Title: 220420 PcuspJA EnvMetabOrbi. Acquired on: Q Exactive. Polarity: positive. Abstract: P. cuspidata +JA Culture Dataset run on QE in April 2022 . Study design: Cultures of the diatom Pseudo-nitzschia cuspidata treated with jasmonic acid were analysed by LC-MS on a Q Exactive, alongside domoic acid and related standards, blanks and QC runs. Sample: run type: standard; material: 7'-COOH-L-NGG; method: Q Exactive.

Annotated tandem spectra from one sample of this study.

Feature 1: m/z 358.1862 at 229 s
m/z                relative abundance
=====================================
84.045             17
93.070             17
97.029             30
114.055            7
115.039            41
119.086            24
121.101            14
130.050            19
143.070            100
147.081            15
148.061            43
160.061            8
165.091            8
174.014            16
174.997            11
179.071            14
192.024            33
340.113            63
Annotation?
Ion formula C17H28NO7+; adduct and structure open. (p = 0.91).
Fragment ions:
179.071 = C10H11O3+
165.091 = C10H13O2+
160.061 = C6H10NO4+
147.081 = C10H11O+
143.070 = C7H11O3+
119.086 = C9H11+
115.039 = C5H7O3+
97.029 = C5H5O2+
93.070 = C7H9+

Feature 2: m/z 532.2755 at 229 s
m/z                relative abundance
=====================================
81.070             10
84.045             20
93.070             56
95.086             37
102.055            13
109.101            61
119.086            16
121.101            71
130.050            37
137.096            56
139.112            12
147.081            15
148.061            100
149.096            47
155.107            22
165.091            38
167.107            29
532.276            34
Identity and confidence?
Best ion formula, uncertain: C25H42NO11+. (p = 0.84).
Fragment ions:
532.276 = precursor
167.107 = C10H15O2+
165.091 = C10H13O2+
155.107 = C9H15O2+
149.096 = C10H13O+
148.061 = C5H10NO4+
147.081 = C10H11O+
139.112 = C9H15O+
130.050 = C5H8NO3+
119.086 = C9H11+
109.101 = C8H13+
102.055 = C4H8NO2+
95.086 = C7H11+
93.070 = C7H9+
84.045 = C4H6NO+
81.070 = C6H9+

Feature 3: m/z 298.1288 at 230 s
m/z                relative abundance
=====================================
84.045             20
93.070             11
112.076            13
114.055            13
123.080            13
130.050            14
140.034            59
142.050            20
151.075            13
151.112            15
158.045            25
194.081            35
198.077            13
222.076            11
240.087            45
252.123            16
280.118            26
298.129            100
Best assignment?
Ion formula C14H20NO6+; adduct and structure open. (p = 0.98).
Fragment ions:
298.129 = precursor
280.118 = C14H18NO5+
252.123 = C13H18NO4+
240.087 = C11H14NO5+
222.076 = C11H12NO4+
198.077 = C9H12NO4+
194.081 = C10H12NO3+
158.045 = C6H8NO4+
151.112 = C10H15O+
151.075 = C9H11O2+
142.050 = C6H8NO3+
140.034 = C6H6NO3+
130.050 = C5H8NO3+
123.080 = C8H11O+
114.055 = C5H8NO2+
112.076 = C6H10NO+
93.070 = C7H9+
84.045 = C4H6NO+

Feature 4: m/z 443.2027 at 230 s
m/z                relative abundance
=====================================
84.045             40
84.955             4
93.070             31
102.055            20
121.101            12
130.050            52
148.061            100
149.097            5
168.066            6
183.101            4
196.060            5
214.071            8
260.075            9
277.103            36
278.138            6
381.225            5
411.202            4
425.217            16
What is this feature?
C20H31N2O9+; most likely C20H30N2O9 as [M+H]+. No structure assigned. Likely class: Carboxylic acids and derivatives. (p = 0.96).
Fragment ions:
277.103 = C10H17N2O7+
214.071 = C9H12NO5+
196.060 = C9H10NO4+
183.101 = C10H15O3+
168.066 = C8H10NO3+
149.097 = C10H13O+
148.061 = C5H10NO4+
130.050 = C5H8NO3+
102.055 = C4H8NO2+
93.070 = C7H9+
84.045 = C4H6NO+
Ranked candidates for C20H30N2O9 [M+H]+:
CC(=CCNC(CCC(=O)NC(CCC(=O)O)C(=O)O)C(=O)O)CCC=C(C)C(=O)O (in silico), p=0.17
not listed, p=0.83

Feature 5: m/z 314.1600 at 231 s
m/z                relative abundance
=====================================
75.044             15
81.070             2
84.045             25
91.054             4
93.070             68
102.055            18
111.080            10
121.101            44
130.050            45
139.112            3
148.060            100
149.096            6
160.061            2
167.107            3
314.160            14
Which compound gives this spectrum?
Level 2: C15H23NO6 | [M+H]+ | CC(=CCNC(CCC(=O)O)C(=O)O)CCC=C(C)C(=O)O.
Fragment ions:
314.160 = precursor
167.107 = C10H15O2+ (piece *CC=C(C)CCC=C(C)C(=O)O)
149.096 = C10H13O+
148.060 = C5H10NO4+ (piece *NC(CCC(=O)O)C(=O)O)
139.112 = C9H15O+
130.050 = C5H8NO3+
111.080 = C7H11O+
102.055 = C4H8NO2+
93.070 = C7H9+
91.054 = C7H7+
84.045 = C4H6NO+
81.070 = C6H9+
75.044 = C3H7O2+

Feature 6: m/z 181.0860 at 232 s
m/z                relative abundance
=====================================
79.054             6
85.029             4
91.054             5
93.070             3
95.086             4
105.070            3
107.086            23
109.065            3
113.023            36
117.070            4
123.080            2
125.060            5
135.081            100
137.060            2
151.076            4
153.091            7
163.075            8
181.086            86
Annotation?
Ion formula C10H13O3+; adduct and structure open. (p = 1.00).
Fragment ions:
181.086 = precursor
163.075 = C10H11O2+
153.091 = C9H13O2+
135.081 = C9H11O+
125.060 = C7H9O2+
117.070 = C9H9+
113.023 = C5H5O3+
107.086 = C8H11+
91.054 = C7H7+
85.029 = C4H5O2+
79.054 = C6H7+

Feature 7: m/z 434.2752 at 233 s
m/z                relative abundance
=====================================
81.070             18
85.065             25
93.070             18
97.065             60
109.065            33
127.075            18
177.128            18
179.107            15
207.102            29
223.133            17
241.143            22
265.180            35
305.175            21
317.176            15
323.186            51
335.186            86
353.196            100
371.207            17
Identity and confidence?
C21H40NO8+; most likely C21H36O8 as [M+NH4]+. No structure assigned. (p = 0.94).
Fragment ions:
371.207 = C19H31O7+
353.196 = C19H29O6+
335.186 = C19H27O5+
323.186 = C18H27O5+
317.176 = C19H25O4+
305.175 = C18H25O4+
241.143 = C13H21O4+
223.133 = C13H19O3+
207.102 = C12H15O3+
179.107 = C11H15O2+
177.128 = C12H17O+
127.075 = C7H11O2+
109.065 = C7H9O+
97.065 = C6H9O+
93.070 = C7H9+
85.065 = C5H9O+
81.070 = C6H9+

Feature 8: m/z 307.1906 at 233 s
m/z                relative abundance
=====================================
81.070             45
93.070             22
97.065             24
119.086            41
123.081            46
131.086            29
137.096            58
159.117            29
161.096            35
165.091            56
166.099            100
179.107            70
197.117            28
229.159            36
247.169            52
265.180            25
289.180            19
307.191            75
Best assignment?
Ion formula C18H27O4+; adduct and structure open. (p = 0.98).
Fragment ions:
307.191 = precursor
289.180 = C18H25O3+
265.180 = C16H25O3+
247.169 = C16H23O2+
229.159 = C16H21O+
197.117 = C11H17O3+
179.107 = C11H15O2+
166.099 = C10H14O2+•
165.091 = C10H13O2+
161.096 = C11H13O+
159.117 = C12H15+
131.086 = C10H11+
123.081 = C8H11O+
119.086 = C9H11+
97.065 = C6H9O+
93.070 = C7H9+
81.070 = C6H9+

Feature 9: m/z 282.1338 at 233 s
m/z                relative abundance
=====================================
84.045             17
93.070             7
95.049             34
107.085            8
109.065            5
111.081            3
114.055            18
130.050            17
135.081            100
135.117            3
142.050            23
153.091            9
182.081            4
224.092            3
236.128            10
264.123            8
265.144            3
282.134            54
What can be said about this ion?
Ion formula C14H20NO5+; adduct and structure open. (p = 1.00).
Fragment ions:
282.134 = precursor
264.123 = C14H18NO4+
236.128 = C13H18NO3+
153.091 = C9H13O2+
142.050 = C6H8NO3+
135.081 = C9H11O+
130.050 = C5H8NO3+
114.055 = C5H8NO2+
109.065 = C7H9O+
107.085 = C8H11+
95.049 = C6H7O+
93.070 = C7H9+
84.045 = C4H6NO+

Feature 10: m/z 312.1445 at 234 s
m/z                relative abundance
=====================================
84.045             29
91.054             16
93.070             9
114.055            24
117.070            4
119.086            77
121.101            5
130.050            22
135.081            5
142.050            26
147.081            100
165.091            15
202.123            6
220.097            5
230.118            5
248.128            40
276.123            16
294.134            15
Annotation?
C15H22NO6+; most likely C15H21NO6 as [M+H]+. No structure assigned. (p = 0.86).
Fragment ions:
294.134 = C15H20NO5+
276.123 = C15H18NO4+
248.128 = C14H18NO3+
230.118 = C14H16NO2+
220.097 = C12H14NO3+
202.123 = C13H16NO+
165.091 = C10H13O2+
147.081 = C10H11O+
142.050 = C6H8NO3+
135.081 = C9H11O+
130.050 = C5H8NO3+
119.086 = C9H11+
114.055 = C5H8NO2+
93.070 = C7H9+
91.054 = C7H7+
84.045 = C4H6NO+

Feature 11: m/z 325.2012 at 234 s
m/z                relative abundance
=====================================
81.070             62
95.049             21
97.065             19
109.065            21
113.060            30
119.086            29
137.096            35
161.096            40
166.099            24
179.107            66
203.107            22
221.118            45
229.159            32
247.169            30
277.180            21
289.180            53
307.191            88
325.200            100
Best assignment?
Ion formula C18H29O5+; adduct and structure open. (p = 1.00).
Fragment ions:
325.200 = precursor
307.191 = C18H27O4+
289.180 = C18H25O3+
277.180 = C17H25O3+
247.169 = C16H23O2+
229.159 = C16H21O+
221.118 = C13H17O3+
179.107 = C11H15O2+
166.099 = C10H14O2+•
161.096 = C11H13O+
119.086 = C9H11+
113.060 = C6H9O2+
109.065 = C7H9O+
97.065 = C6H9O+
95.049 = C6H7O+
81.070 = C6H9+

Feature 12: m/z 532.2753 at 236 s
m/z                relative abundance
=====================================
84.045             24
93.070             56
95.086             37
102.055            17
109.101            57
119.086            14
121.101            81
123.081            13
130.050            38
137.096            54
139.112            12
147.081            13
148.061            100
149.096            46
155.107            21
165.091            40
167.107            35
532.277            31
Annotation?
Best ion formula, uncertain: C25H42NO11+. (p = 0.84).
Fragment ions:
532.277 = precursor
167.107 = C10H15O2+
165.091 = C10H13O2+
155.107 = C9H15O2+
149.096 = C10H13O+
148.061 = C5H10NO4+
147.081 = C10H11O+
139.112 = C9H15O+
130.050 = C5H8NO3+
123.081 = C8H11O+
119.086 = C9H11+
109.101 = C8H13+
102.055 = C4H8NO2+
95.086 = C7H11+
93.070 = C7H9+
84.045 = C4H6NO+

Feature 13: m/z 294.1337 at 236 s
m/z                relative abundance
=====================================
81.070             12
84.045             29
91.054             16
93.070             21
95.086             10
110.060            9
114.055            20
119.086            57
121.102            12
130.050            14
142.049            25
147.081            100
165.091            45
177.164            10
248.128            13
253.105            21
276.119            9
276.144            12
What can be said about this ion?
Ion formula C15H20NO5+; adduct and structure open. (p = 1.00).
Fragment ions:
248.128 = C14H18NO3+
165.091 = C10H13O2+
147.081 = C10H11O+
142.049 = C6H8NO3+
130.050 = C5H8NO3+
119.086 = C9H11+
114.055 = C5H8NO2+
110.060 = C6H8NO+
95.086 = C7H11+
93.070 = C7H9+
91.054 = C7H7+
84.045 = C4H6NO+
81.070 = C6H9+

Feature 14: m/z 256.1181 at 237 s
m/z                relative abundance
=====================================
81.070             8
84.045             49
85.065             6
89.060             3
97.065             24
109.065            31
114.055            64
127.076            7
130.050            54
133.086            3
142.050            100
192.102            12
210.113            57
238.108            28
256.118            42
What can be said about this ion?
Ion formula C12H18NO5+; adduct and structure open. (p = 1.00).
Fragment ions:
256.118 = precursor
238.108 = C12H16NO4+
210.113 = C11H16NO3+
192.102 = C11H14NO2+
142.050 = C6H8NO3+
130.050 = C5H8NO3+
127.076 = C7H11O2+
114.055 = C5H8NO2+
109.065 = C7H9O+
97.065 = C6H9O+
85.065 = C5H9O+
84.045 = C4H6NO+
81.070 = C6H9+

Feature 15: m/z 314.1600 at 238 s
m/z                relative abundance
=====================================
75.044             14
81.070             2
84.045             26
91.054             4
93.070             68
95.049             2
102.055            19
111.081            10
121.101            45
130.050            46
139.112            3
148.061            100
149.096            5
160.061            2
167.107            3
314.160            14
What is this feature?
[M+H]+ of C15H23NO6; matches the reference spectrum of CC(=CCNC(CCC(=O)O)C(=O)O)CCC=C(C)C(=O)O.
Fragment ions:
314.160 = precursor
167.107 = C10H15O2+ (piece *CC=C(C)CCC=C(C)C(=O)O)
149.096 = C10H13O+
148.061 = C5H10NO4+ (piece *NC(CCC(=O)O)C(=O)O)
139.112 = C9H15O+
130.050 = C5H8NO3+
111.081 = C7H11O+
102.055 = C4H8NO2+
95.049 = C6H7O+
93.070 = C7H9+
91.054 = C7H7+
84.045 = C4H6NO+
81.070 = C6H9+
75.044 = C3H7O2+

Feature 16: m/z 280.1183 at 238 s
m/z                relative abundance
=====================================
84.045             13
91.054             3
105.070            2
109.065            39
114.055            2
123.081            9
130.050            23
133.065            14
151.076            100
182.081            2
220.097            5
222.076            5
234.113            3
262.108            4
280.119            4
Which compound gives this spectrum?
Ion formula C14H18NO5+; adduct and structure open. (p = 1.00).
Fragment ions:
280.119 = precursor
262.108 = C14H16NO4+
222.076 = C11H12NO4+
220.097 = C12H14NO3+
151.076 = C9H11O2+
133.065 = C9H9O+
130.050 = C5H8NO3+
123.081 = C8H11O+
109.065 = C7H9O+
84.045 = C4H6NO+

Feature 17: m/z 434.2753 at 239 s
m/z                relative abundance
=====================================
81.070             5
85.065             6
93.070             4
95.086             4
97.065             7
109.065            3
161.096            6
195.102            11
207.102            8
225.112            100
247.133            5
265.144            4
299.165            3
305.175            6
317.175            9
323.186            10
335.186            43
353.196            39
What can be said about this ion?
C21H40NO8+; most likely C21H36O8 as [M+NH4]+. No structure assigned. (p = 0.92).
Fragment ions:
353.196 = C19H29O6+
335.186 = C19H27O5+
323.186 = C18H27O5+
317.175 = C19H25O4+
305.175 = C18H25O4+
225.112 = C12H17O4+
207.102 = C12H15O3+
195.102 = C11H15O3+
161.096 = C11H13O+
97.065 = C6H9O+
85.065 = C5H9O+
81.070 = C6H9+

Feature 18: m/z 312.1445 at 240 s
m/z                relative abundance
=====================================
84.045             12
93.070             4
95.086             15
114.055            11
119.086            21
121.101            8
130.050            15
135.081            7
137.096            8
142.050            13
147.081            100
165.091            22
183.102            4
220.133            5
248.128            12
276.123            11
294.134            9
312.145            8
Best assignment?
C15H22NO6+; most likely C15H21NO6 as [M+H]+. No structure assigned. (p = 0.86).
Fragment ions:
312.145 = precursor
294.134 = C15H20NO5+
276.123 = C15H18NO4+
248.128 = C14H18NO3+
220.133 = C13H18NO2+
165.091 = C10H13O2+
147.081 = C10H11O+
142.050 = C6H8NO3+
135.081 = C9H11O+
130.050 = C5H8NO3+
119.086 = C9H11+
114.055 = C5H8NO2+
95.086 = C7H11+
84.045 = C4H6NO+

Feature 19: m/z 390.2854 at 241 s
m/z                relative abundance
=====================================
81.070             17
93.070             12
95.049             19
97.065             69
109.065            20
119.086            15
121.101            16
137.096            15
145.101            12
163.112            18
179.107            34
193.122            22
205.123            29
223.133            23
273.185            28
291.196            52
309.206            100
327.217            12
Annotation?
C20H40NO6+; most likely C20H36O6 as [M+NH4]+. No structure assigned. (p = 0.96).
Fragment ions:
327.217 = C18H31O5+
309.206 = C18H29O4+
291.196 = C18H27O3+
273.185 = C18H25O2+
205.123 = C13H17O2+
193.122 = C12H17O2+
179.107 = C11H15O2+
163.112 = C11H15O+
145.101 = C11H13+
119.086 = C9H11+
109.065 = C7H9O+
97.065 = C6H9O+
95.049 = C6H7O+
93.070 = C7H9+
81.070 = C6H9+

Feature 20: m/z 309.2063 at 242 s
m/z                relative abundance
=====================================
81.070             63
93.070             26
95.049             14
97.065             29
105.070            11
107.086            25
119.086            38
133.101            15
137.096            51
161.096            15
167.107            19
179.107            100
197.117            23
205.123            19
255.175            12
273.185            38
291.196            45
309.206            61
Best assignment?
Ion formula C18H29O4+; adduct and structure open. (p = 0.99) Possibly an in-source product of 19.
Fragment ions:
309.206 = precursor
291.196 = C18H27O3+
273.185 = C18H25O2+
255.175 = C18H23O+
205.123 = C13H17O2+
197.117 = C11H17O3+
179.107 = C11H15O2+
167.107 = C10H15O2+
161.096 = C11H13O+
133.101 = C10H13+
119.086 = C9H11+
107.086 = C8H11+
105.070 = C8H9+
97.065 = C6H9O+
95.049 = C6H7O+
93.070 = C7H9+
81.070 = C6H9+

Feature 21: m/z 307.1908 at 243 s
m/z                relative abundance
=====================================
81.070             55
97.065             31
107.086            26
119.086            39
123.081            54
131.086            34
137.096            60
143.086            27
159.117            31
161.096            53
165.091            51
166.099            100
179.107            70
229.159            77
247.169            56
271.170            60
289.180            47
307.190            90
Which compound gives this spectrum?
Ion formula C18H27O4+; adduct and structure open. (p = 0.98).
Fragment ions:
307.190 = precursor
289.180 = C18H25O3+
271.170 = C18H23O2+
247.169 = C16H23O2+
229.159 = C16H21O+
179.107 = C11H15O2+
166.099 = C10H14O2+•
165.091 = C10H13O2+
161.096 = C11H13O+
159.117 = C12H15+
143.086 = C11H11+
131.086 = C10H11+
123.081 = C8H11O+
119.086 = C9H11+
107.086 = C8H11+
97.065 = C6H9O+
81.070 = C6H9+

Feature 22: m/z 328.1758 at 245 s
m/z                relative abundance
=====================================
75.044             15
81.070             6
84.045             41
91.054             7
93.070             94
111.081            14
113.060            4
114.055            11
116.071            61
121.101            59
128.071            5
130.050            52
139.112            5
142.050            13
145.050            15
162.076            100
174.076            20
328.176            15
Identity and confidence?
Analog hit: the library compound | CC(=CCNC(CCC(=O)O)C(=O)O)CCC=C(C)C(=O)O | [M+H]+ | delta +14.0157 | +CH2. Ion C16H26NO6+, neutral C16H25NO6. Probably one more CH2 (methylated form or homolog); the site is not known.
Fragment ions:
328.176 = precursor
162.076 = C6H12NO4+
139.112 = C9H15O+
130.050 = C5H8NO3+
116.071 = C5H10NO2+
111.081 = C7H11O+
93.070 = C7H9+
91.054 = C7H7+
84.045 = C4H6NO+
81.070 = C6H9+
75.044 = C3H7O2+

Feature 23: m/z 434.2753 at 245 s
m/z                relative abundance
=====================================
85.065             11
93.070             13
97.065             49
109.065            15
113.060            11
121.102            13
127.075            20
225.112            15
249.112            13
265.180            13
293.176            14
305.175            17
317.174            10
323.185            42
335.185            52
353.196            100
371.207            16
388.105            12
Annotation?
C21H40NO8+; most likely C21H36O8 as [M+NH4]+. No structure assigned. (p = 0.94).
Fragment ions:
371.207 = C19H31O7+
353.196 = C19H29O6+
335.185 = C19H27O5+
323.185 = C18H27O5+
317.174 = C19H25O4+
305.175 = C18H25O4+
225.112 = C12H17O4+
127.075 = C7H11O2+
113.060 = C6H9O2+
109.065 = C7H9O+
97.065 = C6H9O+
93.070 = C7H9+
85.065 = C5H9O+

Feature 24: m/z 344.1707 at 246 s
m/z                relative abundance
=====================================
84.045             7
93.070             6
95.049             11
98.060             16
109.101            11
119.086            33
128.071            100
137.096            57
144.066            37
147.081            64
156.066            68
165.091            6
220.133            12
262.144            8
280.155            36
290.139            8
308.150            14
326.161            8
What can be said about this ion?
Ion formula C16H26NO7+; adduct and structure open. (p = 0.97).
Fragment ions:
326.161 = C16H24NO6+
308.150 = C16H22NO5+
290.139 = C16H20NO4+
280.155 = C15H22NO4+
262.144 = C15H20NO3+
220.133 = C13H18NO2+
165.091 = C10H13O2+
156.066 = C7H10NO3+
147.081 = C10H11O+
144.066 = C6H10NO3+
128.071 = C6H10NO2+
119.086 = C9H11+
109.101 = C8H13+
98.060 = C5H8NO+
95.049 = C6H7O+
93.070 = C7H9+
84.045 = C4H6NO+

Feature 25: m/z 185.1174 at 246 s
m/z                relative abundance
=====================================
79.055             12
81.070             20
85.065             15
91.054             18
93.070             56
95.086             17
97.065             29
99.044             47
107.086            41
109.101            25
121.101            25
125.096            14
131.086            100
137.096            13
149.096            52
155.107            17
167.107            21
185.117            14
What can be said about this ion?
C10H17O3+; most likely C10H16O3 as [M+H]+. No structure assigned. (p = 0.89).
Fragment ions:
185.117 = precursor
167.107 = C10H15O2+
155.107 = C9H15O2+
149.096 = C10H13O+
131.086 = C10H11+
125.096 = C8H13O+
109.101 = C8H13+
107.086 = C8H11+
99.044 = C5H7O2+
97.065 = C6H9O+
95.086 = C7H11+
93.070 = C7H9+
91.054 = C7H7+
85.065 = C5H9O+
81.070 = C6H9+
79.055 = C6H7+

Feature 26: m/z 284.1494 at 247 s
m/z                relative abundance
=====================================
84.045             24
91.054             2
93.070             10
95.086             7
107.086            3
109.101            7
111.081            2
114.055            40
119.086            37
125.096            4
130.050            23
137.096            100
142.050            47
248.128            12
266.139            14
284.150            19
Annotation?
Ion formula C14H22NO5+; adduct and structure open. (p = 1.00).
Fragment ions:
284.150 = precursor
266.139 = C14H20NO4+
248.128 = C14H18NO3+
142.050 = C6H8NO3+
130.050 = C5H8NO3+
125.096 = C8H13O+
119.086 = C9H11+
114.055 = C5H8NO2+
109.101 = C8H13+
95.086 = C7H11+
93.070 = C7H9+
84.045 = C4H6NO+

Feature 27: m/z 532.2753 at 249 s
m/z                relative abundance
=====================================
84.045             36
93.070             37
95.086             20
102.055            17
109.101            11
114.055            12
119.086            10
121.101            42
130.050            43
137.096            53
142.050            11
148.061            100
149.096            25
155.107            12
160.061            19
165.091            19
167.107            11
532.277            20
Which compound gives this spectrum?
Best ion formula, uncertain: C25H42NO11+. (p = 0.84).
Fragment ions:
532.277 = precursor
167.107 = C10H15O2+
165.091 = C10H13O2+
160.061 = C6H10NO4+
155.107 = C9H15O2+
149.096 = C10H13O+
148.061 = C5H10NO4+
142.050 = C6H8NO3+
130.050 = C5H8NO3+
119.086 = C9H11+
114.055 = C5H8NO2+
109.101 = C8H13+
102.055 = C4H8NO2+
95.086 = C7H11+
93.070 = C7H9+
84.045 = C4H6NO+

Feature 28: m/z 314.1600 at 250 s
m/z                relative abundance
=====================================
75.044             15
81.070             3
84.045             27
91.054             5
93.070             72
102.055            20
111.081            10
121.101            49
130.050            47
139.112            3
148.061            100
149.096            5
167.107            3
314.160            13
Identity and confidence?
Level 2: C15H23NO6 | [M+H]+ | CC(=CCNC(CCC(=O)O)C(=O)O)CCC=C(C)C(=O)O.
Fragment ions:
314.160 = precursor
167.107 = C10H15O2+ (piece *CC=C(C)CCC=C(C)C(=O)O)
149.096 = C10H13O+
148.061 = C5H10NO4+ (piece *NC(CCC(=O)O)C(=O)O)
139.112 = C9H15O+
130.050 = C5H8NO3+
111.081 = C7H11O+
102.055 = C4H8NO2+
93.070 = C7H9+
91.054 = C7H7+
84.045 = C4H6NO+
81.070 = C6H9+
75.044 = C3H7O2+

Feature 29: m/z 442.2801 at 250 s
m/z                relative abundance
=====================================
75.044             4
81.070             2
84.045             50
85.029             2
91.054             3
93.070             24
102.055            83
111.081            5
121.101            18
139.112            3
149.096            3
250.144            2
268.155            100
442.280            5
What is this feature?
Best ion formula, uncertain: C23H40NO7+. (p = 0.80).
Fragment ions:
442.280 = precursor
268.155 = C14H22NO4+
111.081 = C7H11O+
102.055 = C4H8NO2+
93.070 = C7H9+
84.045 = C4H6NO+
75.044 = C3H7O2+
